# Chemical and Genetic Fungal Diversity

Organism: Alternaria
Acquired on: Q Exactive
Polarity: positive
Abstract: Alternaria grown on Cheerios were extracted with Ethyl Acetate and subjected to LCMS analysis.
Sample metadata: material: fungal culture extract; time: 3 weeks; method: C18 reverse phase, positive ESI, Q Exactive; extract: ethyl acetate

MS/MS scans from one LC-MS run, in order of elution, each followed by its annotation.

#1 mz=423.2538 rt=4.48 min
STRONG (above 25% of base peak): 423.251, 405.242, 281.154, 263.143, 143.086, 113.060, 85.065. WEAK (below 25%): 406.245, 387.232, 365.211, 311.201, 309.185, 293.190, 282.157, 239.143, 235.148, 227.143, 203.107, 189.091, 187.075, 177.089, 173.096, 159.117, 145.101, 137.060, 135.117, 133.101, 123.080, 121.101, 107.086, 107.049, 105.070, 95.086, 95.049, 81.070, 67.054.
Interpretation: Formula only (level 4): ion C27H35O4+; adduct uncertain.

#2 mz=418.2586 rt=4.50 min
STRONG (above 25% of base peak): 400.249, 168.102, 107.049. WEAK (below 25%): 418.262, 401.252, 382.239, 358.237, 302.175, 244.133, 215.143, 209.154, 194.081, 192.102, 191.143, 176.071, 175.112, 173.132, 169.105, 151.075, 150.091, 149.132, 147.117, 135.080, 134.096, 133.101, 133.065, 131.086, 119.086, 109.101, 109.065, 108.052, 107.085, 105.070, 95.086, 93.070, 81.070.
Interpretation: Fragments: 400.249 C24H34NO4+, 244.133 C15H18NO2+, 168.102 C9H14NO2+, 133.065 C9H9O+, 107.049 C7H7O+, 95.086 C7H11+. C24H36NO5+; most likely C24H35NO5 as [M+H]+. No structure assigned. Confidence 0.82.

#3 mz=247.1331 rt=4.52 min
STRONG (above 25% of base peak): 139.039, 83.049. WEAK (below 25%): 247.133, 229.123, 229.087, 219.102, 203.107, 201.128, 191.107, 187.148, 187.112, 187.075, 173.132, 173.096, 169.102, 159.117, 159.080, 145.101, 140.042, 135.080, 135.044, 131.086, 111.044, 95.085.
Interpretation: Fragment formulas: 139.039 C7H7O3+, 83.049 C5H7O+. Ion formula C15H19O3+; adduct and structure open. Confidence 1.00.

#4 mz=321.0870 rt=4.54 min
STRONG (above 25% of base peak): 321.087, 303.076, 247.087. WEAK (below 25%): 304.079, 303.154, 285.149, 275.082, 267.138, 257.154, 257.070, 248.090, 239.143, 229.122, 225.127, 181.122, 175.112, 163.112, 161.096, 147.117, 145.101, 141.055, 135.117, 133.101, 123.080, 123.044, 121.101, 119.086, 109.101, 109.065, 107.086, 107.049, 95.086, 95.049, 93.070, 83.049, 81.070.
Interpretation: Fragments: 303.076 C18H11N2O3+, 275.082 C17H11N2O2+, 247.087 C16H11N2O+. C18H13N2O4+; most likely C18H12N2O4 as [M+H]+. No structure assigned. Confidence 0.92.

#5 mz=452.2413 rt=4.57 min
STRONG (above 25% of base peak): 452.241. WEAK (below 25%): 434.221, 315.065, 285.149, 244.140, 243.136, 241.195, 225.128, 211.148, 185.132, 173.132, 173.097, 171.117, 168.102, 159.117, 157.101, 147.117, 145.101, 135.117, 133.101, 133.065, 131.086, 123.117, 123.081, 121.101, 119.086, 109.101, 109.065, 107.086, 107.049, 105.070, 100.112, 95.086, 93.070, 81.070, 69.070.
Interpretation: Ion formula C25H35NNaO5+; adduct and structure open. Another ion of the same compound would help confirm this. Confidence 0.97.

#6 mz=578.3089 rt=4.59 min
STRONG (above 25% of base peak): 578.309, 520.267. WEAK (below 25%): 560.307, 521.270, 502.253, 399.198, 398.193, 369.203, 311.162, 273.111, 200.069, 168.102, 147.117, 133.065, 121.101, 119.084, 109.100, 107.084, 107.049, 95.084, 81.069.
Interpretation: Peaks explained: 520.267 C29H39NNaO6+, 398.193 C21H29NNaO5+, 369.203 C21H30NaO4+, 107.049 C7H7O+. C32H45NNaO7+; most likely C32H45NO7 as [M+Na]+. No structure assigned. Confidence 0.96.

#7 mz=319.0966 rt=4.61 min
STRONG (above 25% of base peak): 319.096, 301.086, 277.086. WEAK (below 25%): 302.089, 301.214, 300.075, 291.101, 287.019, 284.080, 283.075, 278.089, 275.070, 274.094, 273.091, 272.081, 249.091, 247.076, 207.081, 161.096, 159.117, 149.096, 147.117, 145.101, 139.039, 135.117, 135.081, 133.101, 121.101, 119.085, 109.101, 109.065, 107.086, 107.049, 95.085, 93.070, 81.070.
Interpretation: Fragment formulas: 301.086 C20H13O3+, 283.075 C20H11O2+, 277.086 C18H13O3+, 273.091 C19H13O2+, 249.091 C17H13O2+, 139.039 C7H7O3+. Ion formula C20H15O4+; adduct and structure open. Confidence 1.00.

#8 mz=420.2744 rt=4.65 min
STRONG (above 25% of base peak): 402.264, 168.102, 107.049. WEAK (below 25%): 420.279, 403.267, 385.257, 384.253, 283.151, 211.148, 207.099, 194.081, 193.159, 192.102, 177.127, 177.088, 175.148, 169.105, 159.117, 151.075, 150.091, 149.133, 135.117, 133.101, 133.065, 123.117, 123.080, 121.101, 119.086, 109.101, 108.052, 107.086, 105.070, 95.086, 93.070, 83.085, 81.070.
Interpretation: Main product ions: 168.102 C9H14NO2+, 107.049 C7H7O+. C24H38NO5+; most likely C24H37NO5 as [M+H]+. No structure assigned. Confidence 0.91.

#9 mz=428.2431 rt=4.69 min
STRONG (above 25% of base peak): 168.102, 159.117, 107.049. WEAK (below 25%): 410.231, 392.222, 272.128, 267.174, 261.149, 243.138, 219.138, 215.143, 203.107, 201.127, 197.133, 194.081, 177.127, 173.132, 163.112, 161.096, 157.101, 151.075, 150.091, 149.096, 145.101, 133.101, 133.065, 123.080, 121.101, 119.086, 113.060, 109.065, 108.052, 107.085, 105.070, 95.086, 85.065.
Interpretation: Fragment formulas: 168.102 C9H14NO2+, 107.049 C7H7O+. Ion formula C25H34NO5+; adduct and structure open. Confidence 0.99.

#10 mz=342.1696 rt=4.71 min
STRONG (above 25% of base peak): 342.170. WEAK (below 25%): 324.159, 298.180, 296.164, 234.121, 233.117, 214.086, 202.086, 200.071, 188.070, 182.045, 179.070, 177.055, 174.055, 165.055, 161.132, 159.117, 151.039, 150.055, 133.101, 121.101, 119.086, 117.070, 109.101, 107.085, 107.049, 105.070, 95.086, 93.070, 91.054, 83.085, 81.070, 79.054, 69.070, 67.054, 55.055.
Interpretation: Fragments: 179.070 C10H11O3+, 105.070 C8H9+. Ion formula C20H24NO4+; adduct and structure open. Confidence 0.99.

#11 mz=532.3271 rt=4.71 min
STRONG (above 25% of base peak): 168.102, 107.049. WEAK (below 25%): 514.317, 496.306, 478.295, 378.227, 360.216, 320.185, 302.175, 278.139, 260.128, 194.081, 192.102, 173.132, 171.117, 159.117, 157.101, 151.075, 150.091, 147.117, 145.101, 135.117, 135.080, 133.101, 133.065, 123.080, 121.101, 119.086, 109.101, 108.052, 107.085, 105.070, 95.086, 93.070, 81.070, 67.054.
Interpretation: Assigned ions: 496.306 C30H42NO5+, 320.185 C18H26NO4+, 302.175 C18H24NO3+, 168.102 C9H14NO2+, 133.065 C9H9O+, 107.049 C7H7O+. C30H46NO7+; most likely C30H45NO7 as [M+H]+. No structure assigned. Confidence 0.87.

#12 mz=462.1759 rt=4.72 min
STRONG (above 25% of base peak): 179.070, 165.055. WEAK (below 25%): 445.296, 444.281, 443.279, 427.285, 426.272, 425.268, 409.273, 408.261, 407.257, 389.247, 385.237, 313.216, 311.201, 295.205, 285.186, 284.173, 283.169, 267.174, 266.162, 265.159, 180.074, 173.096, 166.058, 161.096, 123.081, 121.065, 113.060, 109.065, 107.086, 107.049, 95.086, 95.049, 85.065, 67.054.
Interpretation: Assigned ions: 179.070 C10H11O3+, 165.055 C9H9O3+. Ion formula C23H28NO9+; adduct and structure open. Class: Depsides and depsidones. Confidence 1.00.

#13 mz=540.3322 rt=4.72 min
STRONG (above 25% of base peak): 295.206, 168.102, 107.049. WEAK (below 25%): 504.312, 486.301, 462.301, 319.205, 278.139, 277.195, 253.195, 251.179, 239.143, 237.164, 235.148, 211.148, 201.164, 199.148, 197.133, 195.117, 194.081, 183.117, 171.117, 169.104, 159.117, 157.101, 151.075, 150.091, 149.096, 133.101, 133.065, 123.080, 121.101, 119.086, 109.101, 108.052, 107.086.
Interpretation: Fragment formulas: 295.206 C21H27O+, 277.195 C21H25+, 168.102 C9H14NO2+, 133.065 C9H9O+, 123.080 C8H11O+, 107.049 C7H7O+. Ion formula probably C32H46NO6+. Confidence 0.63.

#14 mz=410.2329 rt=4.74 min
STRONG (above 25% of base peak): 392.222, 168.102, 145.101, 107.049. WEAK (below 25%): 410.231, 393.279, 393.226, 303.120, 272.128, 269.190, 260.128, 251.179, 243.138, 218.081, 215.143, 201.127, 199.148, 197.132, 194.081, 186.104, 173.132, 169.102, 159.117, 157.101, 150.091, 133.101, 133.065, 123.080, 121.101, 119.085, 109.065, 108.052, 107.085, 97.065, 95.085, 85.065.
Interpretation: Fragments: 392.222 C25H30NO3+, 107.049 C7H7O+. Ion formula probably C25H32NO4+. Confidence 0.86.

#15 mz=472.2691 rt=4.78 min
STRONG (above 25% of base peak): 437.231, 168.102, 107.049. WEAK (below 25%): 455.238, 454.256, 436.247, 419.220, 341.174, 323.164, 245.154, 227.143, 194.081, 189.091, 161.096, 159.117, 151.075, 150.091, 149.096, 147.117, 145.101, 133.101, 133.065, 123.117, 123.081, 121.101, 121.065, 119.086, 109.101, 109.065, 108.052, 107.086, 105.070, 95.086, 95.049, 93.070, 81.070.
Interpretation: Ion formula C27H38NO6+; adduct and structure open. Confidence 0.96.

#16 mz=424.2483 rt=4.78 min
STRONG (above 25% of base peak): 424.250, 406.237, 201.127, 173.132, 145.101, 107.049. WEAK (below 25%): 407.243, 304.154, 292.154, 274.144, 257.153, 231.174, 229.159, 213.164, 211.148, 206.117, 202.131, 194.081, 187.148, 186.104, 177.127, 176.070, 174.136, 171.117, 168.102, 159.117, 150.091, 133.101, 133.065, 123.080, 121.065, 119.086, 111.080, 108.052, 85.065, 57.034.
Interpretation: Peaks explained: 201.127 C14H17O+, 173.132 C13H17+, 145.101 C11H13+, 107.049 C7H7O+. Ion formula C26H34NO4+; adduct and structure open. Confidence 0.96.

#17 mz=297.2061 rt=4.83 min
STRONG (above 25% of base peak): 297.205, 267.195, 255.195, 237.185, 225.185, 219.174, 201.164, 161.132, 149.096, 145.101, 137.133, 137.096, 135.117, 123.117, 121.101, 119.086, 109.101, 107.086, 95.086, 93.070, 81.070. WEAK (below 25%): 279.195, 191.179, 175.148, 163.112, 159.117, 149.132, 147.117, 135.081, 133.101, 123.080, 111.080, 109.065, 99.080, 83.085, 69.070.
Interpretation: Fragments: 225.185 C14H25O2+, 119.086 C9H11+, 109.101 C8H13+, 107.086 C8H11+, 95.086 C7H11+, 81.070 C6H9+. Ion formula C17H29O4+; adduct and structure open. Confidence 0.97.

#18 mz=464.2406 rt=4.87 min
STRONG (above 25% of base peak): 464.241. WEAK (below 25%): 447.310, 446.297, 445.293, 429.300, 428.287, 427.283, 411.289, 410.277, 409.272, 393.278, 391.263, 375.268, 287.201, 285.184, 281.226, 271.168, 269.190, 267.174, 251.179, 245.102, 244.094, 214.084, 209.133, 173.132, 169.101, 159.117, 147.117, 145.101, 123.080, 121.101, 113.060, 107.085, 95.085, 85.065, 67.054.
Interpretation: Ion formula C26H35NNaO5+; adduct and structure open. Another ion of the same compound would help confirm this. Confidence 0.96.
